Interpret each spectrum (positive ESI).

{"SpectrumId": 1, "Pepmass": 667.2611, "ChargeState": "1+", "mz": [85.0289, 97.0306, 99.0447, 103.0387, 104.0428, 109.0288, 127.0392, 128.0426, 133.0507, 137.0597, 145.0493, 146.0521, 163.0606, 164.0630, 169.0504, 174.0668, 175.0734, 187.0591, 189.0913, 191.1076, 201.0886, 203.1067, 204.1074, 205.0686, 207.1011, 219.1016, 220.1062, 271.0810, 287.0754, 289.0913, 307.1007, 309.1129, 325.1484, 341.1380, 622.0263, 665.2112], "height": [54, 13, 33, 142, 15, 50, 539, 39, 12, 31, 426, 42, 124, 12, 13, 17, 15, 40, 90, 28, 26, 59, 12, 29, 12, 999, 113, 40, 39, 32, 52, 16, 18, 14, 30, 15], "label": ["C4H5O2+", "", "", "C4H7O3+", "", "C6H5O2+", "C6H7O3+", "", "", "", "C6H9O4+", "", "C6H11O5+", "", "", "", "", "", "C12H13O2+", "", "", "C13H15O2+", "", "", "", "C13H15O3+", "", "C12H15O7+", "", "", "C12H19O9+", "", "", "", "", ""]}
ID: Composition C32H43O15+; not identified further. Class: Lignan glycosides. Estimated probability 0.99. Retention time: 223 s.

{"SpectrumId": 2, "Pepmass": 471.1833, "ChargeState": "1+", "mz": [113.0172, 131.0857, 156.0395, 159.0813, 161.0967, 167.0316, 185.0419, 189.0549, 201.0377, 203.0542, 205.0816, 219.0641, 220.0695, 234.0871, 235.0882, 243.0822, 259.0768, 261.1138, 275.1050, 277.1042, 309.1327, 310.1311, 357.2203, 440.1683, 441.1724, 442.1807, 471.1833], "height": [21, 23, 13, 57, 31, 11, 70, 23, 44, 35, 15, 20, 14, 384, 68, 16, 85, 12, 12, 34, 30, 16, 12, 63, 51, 28, 999], "label": ["", "C10H11+", "", "", "", "", "C6H10NaO5+", "C11H9O3+", "", "C8H11O6+", "", "C12H11O4+", "", "C13H14O4+•", "", "", "", "", "", "C13H18NaO5+ (loss of C7H14O6)", "C16H21O6+ (loss of C4H11NaO5)", "", "", "", "C19H30NaO10+ (loss of CH2O)", "", "C20H32NaO11+ (precursor)"]}
ID: Ion C20H32NaO11+, likely [M+Na]+ of C20H32O11; structure open. Class: Benzene and substituted derivatives. Estimated probability 0.96. Retention time: 201 s.
Chance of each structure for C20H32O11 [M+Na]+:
  COc1cc(CCCO)cc(OC)c1OC(CO)COC1OC(CO)C(O)C(O)C1O (in silico) (0.19)
  COc1cc(OC(CO)COC2OC(CO)C(O)C(O)C2O)c(OC)cc1CCCO (0.13)
  something else (0.68)

{"SpectrumId": 3, "Pepmass": 978.7531, "ChargeState": "1+", "mz": [121.1005, 239.2363, 263.2357, 280.2614, 282.2796, 283.2849, 284.2808, 304.2625, 306.2796, 307.2849, 308.2859, 573.4814, 575.5034, 576.5068, 577.5118, 599.5025, 600.5084, 601.5182, 602.5186], "height": [18, 19, 55, 36, 382, 80, 18, 51, 999, 220, 46, 28, 592, 232, 46, 194, 87, 67, 22], "label": ["", "", "C18H31O+", "", "C18H36NO+", "", "", "C20H34NO+", "C20H36NO+", "", "", "", "C37H67O4+", "", "", "C39H67O4+", "", "C39H69O4+", ""]}
ID: Ion C57H105NO9P+, likely [M+H]+ of C57H104NO9P; structure open. Estimated probability 0.97. Retention time: 616 s.
Chance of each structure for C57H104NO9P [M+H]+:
  CCCCCC=CCC=CCCCCCCCC(=O)NCCOP(=O)(O)OCC(COC(=O)CCCCCCCCCCCCCCC)OC(=O)CCCCCCCC=CCC=CCCCCC (0.45)
  CCCCCC=CCC=CCCCCCCCC(=O)NCCOP(=O)(O)OCC(COC(=O)CCCCCCCC=CCC=CCCCCC)OC(=O)CCCCCCCCCCCCCCC (0.25)
  something else (0.30)

{"SpectrumId": 4, "Pepmass": 410.0905, "ChargeState": "1+", "mz": [114.0555, 127.0187, 139.0379, 140.0431, 141.0019, 149.0472, 151.0408, 153.0345, 155.0160, 156.0187, 157.0115, 163.0367, 163.0629, 166.0725, 179.0147, 181.0266, 183.0099, 184.0130, 195.0108, 196.0438, 203.0517, 211.0598, 219.0380, 225.0177, 229.0685, 242.0489, 255.0311, 257.0317, 270.0549, 271.0620, 272.0611, 303.0311, 304.0362, 329.0478], "height": [56, 107, 999, 124, 64, 73, 157, 67, 753, 72, 66, 195, 54, 273, 137, 75, 763, 65, 73, 140, 109, 96, 57, 88, 128, 106, 161, 72, 53, 75, 191, 567, 146, 58], "label": ["C5H8NO2+", "", "C7H7O3+", "", "C2H5O7+", "", "", "", "C7H7O2S+", "", "", "", "", "", "C9H7O2S+", "", "C8H7O3S+", "", "C9H7O3S+", "C5H10NO7+", "C12H11OS+", "C10H11O5+ (loss of C8H9NO3S)", "", "", "C14H13OS+ (loss of C4H7NO7)", "", "C11H11O5S+ (loss of C7H9NO3)", "C7H13O8S+ (loss of C11H7N)", "", "C12H15O5S+ (loss of C6H5NO3)", "", "C15H11O5S+ (loss of C3H9NO3)", "", "C17H13O5S+ (loss of CH7NO3)"]}
ID: Ion C18H20NO8S+, likely [M+H]+ of C18H19NO8S; structure open. Class: Flavonoids. Estimated probability 0.97. Retention time: 51 s.

{"SpectrumId": 5, "Pepmass": 459.2491, "ChargeState": "1+", "mz": [83.0870, 93.0717, 95.0857, 98.9842, 107.0854, 121.1022, 127.0162, 135.1156, 137.1340, 148.9962, 149.1312, 149.9978, 155.0093, 183.0493, 201.0497, 219.2123, 311.2585, 312.2618, 313.2652, 335.2601, 336.2675, 459.2467], "height": [100, 52, 157, 151, 100, 84, 130, 117, 55, 999, 84, 50, 188, 115, 50, 95, 761, 283, 86, 366, 84, 361], "label": ["", "", "C7H11+", "", "C8H11+", "", "", "C10H15+", "", "C2H7NaO4P+", "C11H17+", "", "", "", "", "", "C19H35O3+ (loss of C2H6NaO4P)", "", "", "", "", "C21H41NaO7P+ (precursor)"]}
ID: Ion C21H41NaO7P+, likely [M+Na]+ of C21H41O7P; structure open. This ion alone may not settle the call. Estimated probability 0.92. Retention time: 426 s.

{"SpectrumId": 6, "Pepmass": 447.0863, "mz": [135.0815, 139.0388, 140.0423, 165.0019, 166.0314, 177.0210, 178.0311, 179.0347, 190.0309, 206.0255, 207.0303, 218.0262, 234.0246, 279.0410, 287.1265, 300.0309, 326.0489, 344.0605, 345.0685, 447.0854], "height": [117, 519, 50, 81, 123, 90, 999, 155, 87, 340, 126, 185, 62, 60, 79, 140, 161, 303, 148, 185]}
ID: No confident match or formula. Retention time: 230 s.

{"SpectrumId": 7, "Pepmass": 437.2667, "ChargeState": "1+", "mz": [81.0705, 83.0867, 93.0696, 95.0847, 97.0665, 97.1016, 98.9838, 107.0873, 109.1018, 111.0798, 111.1212, 116.9927, 121.1000, 122.1057, 123.1153, 127.0148, 135.1160, 137.1321, 139.1127, 149.1310, 150.1401, 153.1257, 155.0096, 158.9956, 163.1452, 170.9976, 177.0070, 183.0425, 189.0098, 201.0523, 219.2102, 237.2192, 238.2218, 311.2585, 312.2638, 313.2659], "height": [22, 32, 17, 22, 12, 31, 60, 23, 56, 20, 15, 12, 50, 13, 16, 103, 81, 21, 15, 44, 12, 10, 91, 11, 12, 10, 12, 62, 18, 51, 54, 39, 12, 999, 206, 31], "label": ["", "", "", "", "", "", "H4O4P+", "", "C8H13+", "", "", "", "C9H13+", "", "", "C2H8O4P+", "C10H15+", "", "", "", "", "", "C3H8O5P+", "", "", "", "", "", "", "C5H14O6P+", "C16H27+", "", "", "C19H35O3+ (loss of C2H7O4P)", "", ""]}
ID: Ion C21H42O7P+, likely [M+H]+ of C21H41O7P; structure open. Class: Glycerophospholipids. Estimated probability 0.98. Retention time: 426 s.
Chance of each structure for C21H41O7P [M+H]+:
  CCCCCCC=CCCCCCCCC(=O)OCC(O)COP(=O)(O)OCC (in silico) (0.19)
  something else (0.81)

{"SpectrumId": 8, "Pepmass": 266.1229, "ChargeState": "1+", "mz": [70.0682, 85.0292, 86.0587, 87.0446, 97.0278, 98.0599, 100.0764, 112.0759, 116.0699, 122.0693, 124.0749, 126.0547, 127.0389, 128.0716, 129.0782, 130.0472, 138.0549, 140.0713, 142.0331, 144.0638, 152.0711, 160.0421, 161.0674, 164.0695, 166.0853, 168.0650, 170.0805, 182.0797, 188.0917, 194.0803, 207.0315, 212.0934, 230.1029, 231.1051, 248.1126, 249.1183], "height": [52, 53, 62, 233, 174, 578, 62, 116, 115, 96, 87, 60, 82, 410, 61, 54, 55, 67, 61, 160, 74, 98, 56, 86, 65, 57, 98, 231, 56, 316, 68, 138, 440, 89, 999, 105], "label": ["", "", "", "C4H7O2+ (loss of C6H13NO5)", "C5H5O2+ (loss of C5H15NO5)", "C5H8NO+ (loss of C5H12O6)", "C5H10NO+ (loss of C5H10O6)", "C6H10NO+ (loss of C4H10O6)", "C5H10NO2+ (loss of C5H10O5)", "", "C7H10NO+ (loss of C3H10O6)", "C6H8NO2+ (loss of C4H12O5)", "C6H7O3+ (loss of C4H13NO4)", "", "", "", "C7H8NO2+ (loss of C3H12O5)", "", "", "", "C8H10NO2+ (loss of C2H10O5)", "", "", "C9H10NO2+ (loss of CH10O5)", "C9H12NO2+ (loss of CH8O5)", "C8H10NO3+ (loss of C2H10O4)", "C8H12NO3+ (loss of C2H8O4)", "C9H12NO3+ (loss of CH8O4)", "C8H14NO4+ (loss of C2H6O3)", "C10H12NO3+ (loss of H8O4)", "", "", "", "", "C10H18NO6+ (loss of H2O)", ""]}
ID: Ion C10H20NO7+, likely [M+H]+ of C10H19NO7; structure open. Estimated probability 0.95. Retention time: 18 s.
Chance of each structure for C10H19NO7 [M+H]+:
  1-[(3-carboxypropyl)amino]-1-deoxy-fructofuranose, O=C(O)CCCNCC1(O)OC(CO)C(O)C1O (0.30)
  O=C(O)CCCNCC1(O)OCC(O)C(O)C1O (0.09)
  O=C(O)CCCNC1C(O)OC(CO)C(O)C1O (0.06)
  O=C(O)CCCNCC(=O)C(O)C(O)C(O)CO (0.04)
  O=C(O)CCCNCC1OC(O)(CO)C(O)C1O (0.03)
  something else (0.48)

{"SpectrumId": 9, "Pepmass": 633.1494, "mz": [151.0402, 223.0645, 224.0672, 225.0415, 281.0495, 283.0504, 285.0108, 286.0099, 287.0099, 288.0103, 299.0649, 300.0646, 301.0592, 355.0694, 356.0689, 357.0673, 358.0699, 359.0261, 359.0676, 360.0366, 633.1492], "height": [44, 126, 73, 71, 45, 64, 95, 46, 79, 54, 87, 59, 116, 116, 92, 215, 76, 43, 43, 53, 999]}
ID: Unassigned. Retention time: 572 s.

{"SpectrumId": 10, "Pepmass": 423.1792, "ChargeState": "1+", "mz": [99.0455, 102.0371, 103.0381, 120.0466, 120.0811, 126.0558, 127.0368, 131.0656, 132.0468, 142.0841, 149.0740, 150.0755, 152.0697, 153.0168, 156.0635, 160.0604, 175.0525, 180.0654, 184.0949, 198.0767, 207.1156, 216.0892, 243.1187, 261.1271, 275.0978, 293.1187, 295.1144, 303.1371, 375.1192, 376.1272, 393.1449, 405.1694, 406.1648], "height": [43, 103, 75, 86, 114, 159, 107, 134, 107, 100, 999, 83, 50, 44, 42, 39, 77, 165, 59, 46, 44, 106, 49, 100, 71, 346, 40, 49, 203, 47, 41, 384, 99], "label": ["", "C4H8NS+", "C4H7O3+", "C4H10NOS+", "C8H10N+", "", "", "", "C5H10NOS+", "", "C5H13N2OS+", "", "C8H10NO2+", "", "", "", "C6H11N2O2S+", "C9H10NO3+", "", "", "", "C12H12N2O2+•", "", "C11H21N2O3S+ (loss of C6H10O5)", "", "C16H21O3S+ (loss of CH10N2O5)", "", "C13H23N2O4S+ (loss of C4H8O4)", "", "", "", "C17H29N2O7S+ (loss of H2O)", ""]}
ID: Ion C17H31N2O8S+, likely [M+H]+ of C17H30N2O8S; structure open. Estimated probability 0.94. Retention time: 197 s.
Chance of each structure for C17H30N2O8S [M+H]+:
  CC(C)(CO)C(O)C(=O)NCCC(=O)NCCSC(=O)CC(O)CCC(=O)O (0.11)
  CC(O)(CC(=O)O)CC(=O)SCCNC(=O)CCNC(=O)C(O)C(C)(C)CO (in silico) (0.05)
  something else (0.84)

{"SpectrumId": 11, "Pepmass": 858.6206, "ChargeState": "1+", "mz": [95.0848, 184.0742, 263.2345, 283.0204, 337.2743, 337.3384, 338.2743, 350.2724, 411.3874, 412.3889, 673.6143, 674.6158, 675.6186, 676.6264], "height": [30, 94, 51, 80, 70, 27, 25, 39, 46, 26, 999, 589, 150, 32], "label": ["", "", "", "C8H12O9P+", "", "", "", "", "", "", "", "", "", ""]}
ID: Lipid: PS 41:2 (C47H88NO10P, [M+H]+). Only the total of carbons and double bonds is known. Retention time: 561 s.

{"SpectrumId": 12, "Pepmass": 473.1344, "ChargeState": "1+", "mz": [85.0300, 108.0441, 109.0515, 122.0646, 124.0397, 127.0373, 135.0682, 145.0483, 150.0533, 153.0425, 155.0702, 156.0104, 156.0768, 157.0809, 203.0579, 218.0242, 219.0240, 236.0916, 245.1038, 252.0865, 260.1136, 270.0991, 286.0887, 287.1033, 311.0808, 318.0654, 319.0698, 353.0915, 354.0933, 355.0910, 383.1034, 473.1347], "height": [42, 238, 51, 55, 78, 55, 118, 88, 43, 71, 46, 115, 999, 57, 41, 190, 47, 42, 55, 49, 78, 55, 140, 59, 254, 176, 59, 542, 58, 63, 66, 440], "label": ["", "C6H6NO+", "C4H5N4+", "", "C6H6NO2+", "", "C8H9NO+•", "C6H9O4+", "", "", "C8H11O3+", "C6H6NO2S+", "C6H10N3O2+", "", "", "", "C6H7N2O7+", "C12H14NO4+", "", "C12H14NO5+", "", "", "C16H16NO2S+ (loss of C2H9N3O7)", "", "C12H15N4O4S+ (loss of C6H10O5)", "C15H14N2O4S+•", "", "C14H17N4O5S+ (loss of C4H8O4)", "", "C10H19N4O8S+ (loss of C8H6O)", "", "C18H25N4O9S+ (precursor)"]}
ID: Ion C18H25N4O9S+, likely [M+H]+ of C18H24N4O9S; structure open. Estimated probability 0.93. Retention time: 221 s.
Chance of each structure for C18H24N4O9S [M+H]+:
  COc1cc(NS(=O)(=O)c2ccc(NC3OC(CO)C(O)C(O)C3O)cc2)nc(OC)n1 (in silico) (0.19)
  something else (0.81)

{"SpectrumId": 13, "Pepmass": 552.3140, "ChargeState": "1+", "mz": [86.0967, 110.0710, 111.0767, 114.0548, 143.1175, 156.0765, 157.0777, 166.0603, 171.0762, 172.0763, 177.0551, 199.1806, 207.1580, 223.1539, 238.1572, 251.1496, 256.1653, 257.1694, 269.1606, 270.1651, 284.1615, 285.1632, 382.2459, 397.2438, 439.2676, 440.2661, 534.3012, 552.3160], "height": [205, 209, 10, 23, 104, 999, 71, 23, 73, 11, 15, 11, 12, 17, 13, 63, 265, 60, 355, 53, 275, 54, 13, 33, 22, 16, 19, 335], "label": ["C5H12N+", "C5H8N3+", "", "", "C7H15N2O+", "C6H10N3O2+", "", "", "C7H11N2O3+", "", "", "", "", "", "", "C12H19N4O2+", "C12H22N3O3+", "", "C12H21N4O3+", "", "C14H18N7+", "", "", "", "", "", "", "C25H42N7O7+ (precursor)"]}
ID: Ion C25H42N7O7+, likely [M+H]+ of C25H41N7O7; structure open. Estimated probability 0.97. Retention time: 216 s.

{"SpectrumId": 14, "Pepmass": 454.0984, "ChargeState": "1+", "mz": [127.0380, 159.0275, 160.0398, 178.0500, 188.0364, 206.0439, 207.0483, 407.1462], "height": [49, 36, 39, 282, 91, 999, 208, 44], "label": ["C6H7O3+", "", "", "C9H8NO3+", "", "C10H8NO4+", "", ""]}
ID: Ion C19H20NO12+, likely [M+H]+ of C19H19NO12; structure open. Estimated probability 0.98. Retention time: 171 s.

{"SpectrumId": 15, "Pepmass": 463.1454, "ChargeState": "1+", "mz": [97.0273, 123.1187, 127.0362, 133.0489, 139.0418, 145.0488, 151.0371, 167.0710, 169.0491, 170.0538, 177.0183, 181.0485, 193.0515, 202.1071, 203.0495, 203.1122, 205.0510, 211.0631, 228.1257, 249.0406, 260.1116, 261.1150, 460.2184, 461.1978], "height": [25, 22, 25, 28, 27, 46, 49, 48, 999, 146, 19, 24, 25, 78, 25, 22, 20, 38, 28, 22, 134, 36, 36, 20], "label": ["", "", "", "", "", "C6H9O4+", "", "", "C8H9O4+", "", "", "", "", "", "", "", "", "", "", "", "", "", "", ""]}
ID: Composition C19H27O13+; not identified further. Estimated probability 0.97. Retention time: 190 s.

{"SpectrumId": 16, "Pepmass": 269.1245, "ChargeState": "1+", "mz": [70.0655, 108.0795, 114.0552, 130.0976, 136.0736, 137.0620, 138.0901, 164.0705, 165.0710, 166.0857, 222.0913, 252.1008, 269.1241], "height": [38, 67, 48, 241, 135, 51, 89, 999, 78, 74, 39, 32, 91], "label": ["", "", "C5H8NO2+ (loss of C6H9N3O2)", "C5H12N3O+ (loss of C6H5NO3)", "", "", "C8H12NO+ (loss of C3H5N3O3)", "C9H10NO2+ (loss of C2H7N3O2)", "", "C9H12NO2+ (loss of C2H5N3O2)", "", "", "C11H17N4O4+ (precursor)"]}
ID: Ion C11H17N4O4+, likely [M+H]+ of C11H16N4O4; structure open. Class: Carboxylic acids and derivatives. Estimated probability 0.94. Retention time: 45 s.

{"SpectrumId": 17, "Pepmass": 176.1026, "ChargeState": "1+", "mz": [68.0503, 69.0331, 70.0655, 71.0480, 71.0689, 72.0794, 84.0463, 86.0593, 96.0442, 98.0602, 113.0708, 114.0539, 115.0850, 116.0703, 130.0971, 141.0649, 158.0897, 159.0762, 160.0798], "height": [24, 11, 999, 18, 29, 12, 17, 30, 29, 61, 514, 123, 20, 126, 72, 16, 13, 89, 12], "label": ["", "", "C4H8N+ (loss of C2H6N2O3)", "", "", "", "", "C4H8NO+ (loss of C2H6N2O2)", "C5H6NO+ (loss of CH8N2O2)", "", "C5H9N2O+ (loss of CH5NO2)", "C5H8NO2+ (loss of CH6N2O)", "", "C5H10NO2+ (loss of CH4N2O)", "", "C6H9N2O2+ (loss of H2O + NH3)", "", "C6H11N2O3+ (loss of NH3)", ""]}
ID: Neutral formula C6H13N3O3 ([M+H]+); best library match Citrulline, SMILES C(=O)(O)C(N)CCCNC(N)=O. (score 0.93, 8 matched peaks). Retention time: 19 s.

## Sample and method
Source given for the study: food metagenome
Mass spectrometer: maXis
Sample metadata: material: Persimmon_raw; extract: ethanol-water (19:1); food category: food_source_plant; method: C18 reverse phase UHPLC, ESI positive, Bruker maXis impact HD; setting: solid material, frozen
Title: GFOP - Food - Beverage - Data set 1
